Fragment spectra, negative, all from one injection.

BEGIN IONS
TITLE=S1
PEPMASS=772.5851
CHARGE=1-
281.2485 999 C18H33O2-
148.9524 426 C2NO5P-•
311.2957 353 C20H39O2-
253.2173 124 C16H29O2-
772.5897 115 C43H83NO8P- (precursor)
282.2523 72
267.2342 47
508.3414 45 C25H51NO7P-
339.3290 45
295.2654 43
END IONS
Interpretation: Level 3: PE 18:1_20:0 | C43H84NO8P | [M-H]-. It comes off at 17.2 min. Energy setting: 30.

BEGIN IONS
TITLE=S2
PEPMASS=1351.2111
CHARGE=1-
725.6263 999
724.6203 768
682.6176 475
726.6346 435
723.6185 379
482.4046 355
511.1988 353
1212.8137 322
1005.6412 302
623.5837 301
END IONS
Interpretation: Unassigned. It comes off at 17.3 min. Energy setting: 30.

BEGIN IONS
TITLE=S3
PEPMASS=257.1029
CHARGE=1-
257.1044 999 C12H17O6- (precursor)
57.0345 925 C3H5O-
87.0094 888 C3H3O3-
137.0614 635 C8H9O2-
END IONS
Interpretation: The ion is C12H17O6-. It comes off at 17.3 min. Energy setting: 30.

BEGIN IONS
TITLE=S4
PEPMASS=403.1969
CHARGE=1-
59.0138 999 C2H3O2-
97.0663 220 C6H9O-
113.0613 188 C6H9O2-
124.0127 167
62.0270 139
END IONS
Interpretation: The ion is C19H31O9-. It comes off at 17.3 min. Energy setting: 30.

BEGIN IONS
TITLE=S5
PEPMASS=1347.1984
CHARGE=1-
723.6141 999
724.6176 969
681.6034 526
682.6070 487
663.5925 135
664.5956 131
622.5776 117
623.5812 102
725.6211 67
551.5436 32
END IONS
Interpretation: Not annotated. It comes off at 17.2 min. Energy setting: 30.

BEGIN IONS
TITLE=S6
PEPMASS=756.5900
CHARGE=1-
295.2642 999 C19H35O2-
756.5927 151 C43H83NO7P- (precursor)
307.2658 133
478.3300 86 C24H49NO6P-
296.2691 56
281.2482 54 C18H33O2-
460.3229 54
133.0505 53 C5H9O4-
129.1730 42
406.0253 39
END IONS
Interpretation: C43H83NO7P-; most likely C43H84NO7P as [M-H]-. No structure assigned. Likely class: Glycerophospholipids. It comes off at 17.3 min. Energy setting: 30.

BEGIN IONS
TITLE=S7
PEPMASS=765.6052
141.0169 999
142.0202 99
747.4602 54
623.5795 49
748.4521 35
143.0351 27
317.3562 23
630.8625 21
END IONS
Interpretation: No annotation. It comes off at 17.2 min. Energy setting: 30.

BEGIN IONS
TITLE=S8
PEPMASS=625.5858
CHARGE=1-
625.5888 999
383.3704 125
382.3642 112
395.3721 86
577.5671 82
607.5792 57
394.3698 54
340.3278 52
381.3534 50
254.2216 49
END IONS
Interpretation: No annotation. It comes off at 17.2 min. Energy setting: 30.

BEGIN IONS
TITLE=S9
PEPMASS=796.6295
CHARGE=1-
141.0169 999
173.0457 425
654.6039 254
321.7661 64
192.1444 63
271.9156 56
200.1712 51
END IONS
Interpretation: No annotation. It comes off at 17.3 min. Energy setting: 30.

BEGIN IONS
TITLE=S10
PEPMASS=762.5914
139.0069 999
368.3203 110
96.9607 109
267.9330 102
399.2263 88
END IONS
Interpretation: Unassigned. It comes off at 17.3 min. Energy setting: 30.

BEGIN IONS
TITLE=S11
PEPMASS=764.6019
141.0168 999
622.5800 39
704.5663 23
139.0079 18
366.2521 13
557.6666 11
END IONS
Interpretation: Unknown. It comes off at 17.2 min. Energy setting: 30.

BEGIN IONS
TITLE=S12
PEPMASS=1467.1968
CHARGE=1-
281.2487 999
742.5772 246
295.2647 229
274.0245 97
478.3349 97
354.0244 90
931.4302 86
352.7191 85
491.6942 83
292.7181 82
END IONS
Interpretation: No annotation. It comes off at 17.2 min. Energy setting: 30.

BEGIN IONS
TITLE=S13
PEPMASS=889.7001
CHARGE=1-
815.6644 999 C46H92N2O7P- (C3H6O2 lost)
168.0430 405 C4H11NO4P-
816.6669 155
122.9853 27
END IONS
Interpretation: Lipid SM 42:1;O3 (C47H95N2O7P, [M+CH3COO]-); chains and positions are not fixed. It comes off at 17.3 min. Energy setting: 30.

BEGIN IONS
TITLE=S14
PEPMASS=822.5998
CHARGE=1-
303.2324 999 C20H31O2-
339.3264 407 C22H43O2-
822.5958 90 C47H85NO8P- (precursor)
536.3699 81
259.2434 62 C19H31-
281.2478 53 C18H33O2-
93.9761 50
684.0568 48
124.9839 48
258.9048 48
END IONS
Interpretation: C47H85NO8P-; most likely C47H86NO8P as [M-H]-. No structure assigned. Likely class: Glycerophospholipids. It comes off at 17.3 min. Energy setting: 30.

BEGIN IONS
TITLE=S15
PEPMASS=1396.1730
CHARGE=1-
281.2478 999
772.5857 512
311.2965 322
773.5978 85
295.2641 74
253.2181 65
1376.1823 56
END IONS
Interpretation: Unknown. It comes off at 17.2 min. Energy setting: 30.

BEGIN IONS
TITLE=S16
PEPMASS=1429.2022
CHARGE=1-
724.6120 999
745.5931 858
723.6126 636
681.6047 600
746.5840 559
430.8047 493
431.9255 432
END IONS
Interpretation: Not annotated. It comes off at 17.3 min. Energy setting: 30.

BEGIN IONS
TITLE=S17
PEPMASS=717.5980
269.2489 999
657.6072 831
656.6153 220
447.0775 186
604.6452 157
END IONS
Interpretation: Unknown. It comes off at 17.3 min. Energy setting: 30.

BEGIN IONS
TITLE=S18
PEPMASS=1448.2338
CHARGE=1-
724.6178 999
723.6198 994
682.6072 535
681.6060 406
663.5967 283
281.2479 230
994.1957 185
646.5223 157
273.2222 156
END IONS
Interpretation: No annotation. It comes off at 17.3 min. Energy setting: 30.

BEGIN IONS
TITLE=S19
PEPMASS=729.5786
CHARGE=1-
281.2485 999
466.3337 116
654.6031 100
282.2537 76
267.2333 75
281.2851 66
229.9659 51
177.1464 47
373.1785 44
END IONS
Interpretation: Unknown. It comes off at 17.3 min. Energy setting: 30.

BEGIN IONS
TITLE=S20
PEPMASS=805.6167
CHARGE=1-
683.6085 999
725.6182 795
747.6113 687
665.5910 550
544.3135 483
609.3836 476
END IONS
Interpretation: No confident match or formula. It comes off at 17.3 min. Energy setting: 30.

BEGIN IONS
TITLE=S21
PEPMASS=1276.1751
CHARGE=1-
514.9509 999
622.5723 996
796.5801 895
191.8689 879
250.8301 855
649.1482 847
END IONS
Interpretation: Unknown. It comes off at 17.2 min. Energy setting: 30.

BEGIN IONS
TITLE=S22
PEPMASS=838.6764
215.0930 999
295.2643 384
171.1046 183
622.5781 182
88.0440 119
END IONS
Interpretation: Not annotated. It comes off at 17.3 min. Energy setting: 30.

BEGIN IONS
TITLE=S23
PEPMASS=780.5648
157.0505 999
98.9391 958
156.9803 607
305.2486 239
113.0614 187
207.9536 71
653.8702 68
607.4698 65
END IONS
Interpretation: Unknown. It comes off at 17.2 min. Energy setting: 30.

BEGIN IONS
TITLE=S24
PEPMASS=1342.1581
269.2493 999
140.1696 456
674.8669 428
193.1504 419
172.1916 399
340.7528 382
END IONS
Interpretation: No confident match or formula. It comes off at 17.3 min. Energy setting: 30.

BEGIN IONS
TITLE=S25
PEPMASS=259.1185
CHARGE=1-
259.1197 999 C12H19O6- (precursor)
87.0087 843 C3H3O3-
59.0140 307 C2H3O2-
143.0712 252 C7H11O3-
121.0287 174 C7H5O2-
57.0347 156 C3H5O-
56.0166 150
END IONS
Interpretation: The ion is C12H19O6-. It comes off at 17.3 min. Energy setting: 30.

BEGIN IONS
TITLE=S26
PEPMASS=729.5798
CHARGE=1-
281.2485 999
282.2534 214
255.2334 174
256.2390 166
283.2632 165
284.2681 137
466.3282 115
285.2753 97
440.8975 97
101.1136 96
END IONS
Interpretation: Not annotated. It comes off at 17.2 min. Energy setting: 30.

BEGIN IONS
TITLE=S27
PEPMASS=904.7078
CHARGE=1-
452.4100 999 C28H54NO3-
844.6924 548
119.0349 400 C4H7O4-
101.0246 303 C4H5O3-
113.0246 211 C5H5O3-
303.2325 201 C20H31O2-
179.0565 186 C6H11O6-
682.6342 145 C42H84NO5-
845.6910 100
202.9095 82
END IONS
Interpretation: C50H98NO12-; most likely C48H95NO10 as [M+CH3COO]-. No structure assigned. It comes off at 17.3 min. Energy setting: 30.

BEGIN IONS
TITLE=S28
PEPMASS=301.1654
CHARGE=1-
59.0140 999 C2H3O2-
87.0086 406 C3H3O3-
301.1664 375 C15H25O6- (precursor)
57.0347 332 C3H5O-
END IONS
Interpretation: The ion is C15H25O6-. It comes off at 17.3 min. Energy setting: 30.

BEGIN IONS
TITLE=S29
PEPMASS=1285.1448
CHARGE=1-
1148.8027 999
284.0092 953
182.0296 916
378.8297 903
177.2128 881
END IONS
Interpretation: Unassigned. It comes off at 17.3 min. Energy setting: 30.

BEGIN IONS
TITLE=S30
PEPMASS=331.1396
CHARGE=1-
59.0137 999 C2H3O2-
271.1197 212
87.0086 140 C3H3O3-
309.2565 125
58.9661 100
END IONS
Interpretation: The ion is C15H23O8-. It comes off at 17.3 min. Energy setting: 30.

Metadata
Organism or sample type: Caenorhabditis elegans
Mass spectrometer: Thermo Orbitrap ID-X Tribrid
Study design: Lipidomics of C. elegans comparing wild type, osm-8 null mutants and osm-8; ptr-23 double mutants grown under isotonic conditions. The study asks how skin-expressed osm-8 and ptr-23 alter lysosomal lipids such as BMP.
Method: negative mode lipidomics, C18
Time: day 1 adult
Genotype: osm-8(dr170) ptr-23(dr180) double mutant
Medium: NGM plates with OP50, 51 mM NaCl
Material: whole worms (day 1 adults)
Dataset: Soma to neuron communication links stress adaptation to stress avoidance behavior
